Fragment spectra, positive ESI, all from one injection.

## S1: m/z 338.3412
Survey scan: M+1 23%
55.0550/268[C4H7+] 57.0706/520[C4H9+] 69.0705/814[C5H9+] 71.0862/342[C5H11+] 81.0704/423[C6H9+] 83.0861/835[C6H11+] 95.0860/553[C7H11+] 97.1016/901[C7H13+] 100.0760/305[C5H10NO+] 109.1015/371[C8H13+] 111.1171/400[C8H15+] 114.0916/334[C6H12NO+] 121.1014/429[C9H13+] 135.1169/461[C10H15+] 149.1325/355[C11H17+] 303.3044/557[C22H39+ (loss of H2O + NH3)] 321.3149/540[C22H41O+ (loss of NH3)] 338.3415/1000[C22H44NO+ (precursor)]
Lipid FA 22:1 amide (C22H43NO, [M+H]+), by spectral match. Belongs to fatty acid amide. RT 11.6 min. Collision energy 35.

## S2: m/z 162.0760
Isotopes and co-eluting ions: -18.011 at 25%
55.0551/219[C4H7+] 57.0706/785[C4H9+] 64.9639/209 72.0450/263[C3H6NO+ (loss of C3H6O3)] 84.0450/298[C4H6NO+ (loss of C2H6O3)] 85.0289/233[C4H5O2+ (loss of C2H7NO2)] 89.0062/342 89.0603/921[C4H9O2+ (loss of C2H3NO2)] 97.0289/1000[C5H5O2+ (loss of CH7NO2)] 98.0603/215[C5H8NO+ (loss of CH2O2 + H2O)] 103.0395/207[C4H7O3+ (loss of C2H5NO)] 127.0391/253[C6H7O3+ (loss of H2O + NH3)] 133.0288/268 144.0657/917[C6H10NO3+ (loss of H2O)] 162.0762/745[C6H12NO4+ (precursor)]
Ion formula C6H12NO4+; adduct and structure open. RT 11.6 min. Collision energy 35.

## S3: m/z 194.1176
58.0659/40[C3H8N+] 59.0499/52[C3H7O+] 70.0658/46[C4H8N+] 71.0736/78 72.0814/1000[C4H10N+] 84.0723/34 123.0113/570 130.0773/126[C10H10+•] 131.0806/116 135.0441/190[C8H7O2+ (loss of C3H9N)] 141.0216/42 147.0804/160[C10H11O+ (loss of CH5NO)] 148.0392/97 149.0229/28 163.0387/58 165.1390/28 176.9615/45 194.1178/370[C11H16NO2+ (precursor)]
Ion formula C11H16NO2+; adduct and structure open. RT 12.1 min. Collision energy 35.

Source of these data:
Source: Bacteroides thetaiotaomicron
Mass spectrometer: Thermo Q-Exactive HF
Sample: treatment: 13C-labelled inulin tracer; material: microbial cells; strain: ATCC 29148; time: 24 h; method: HILIC-HRMS; sample source: Bacteroides thetaiotaomicron cells
Project: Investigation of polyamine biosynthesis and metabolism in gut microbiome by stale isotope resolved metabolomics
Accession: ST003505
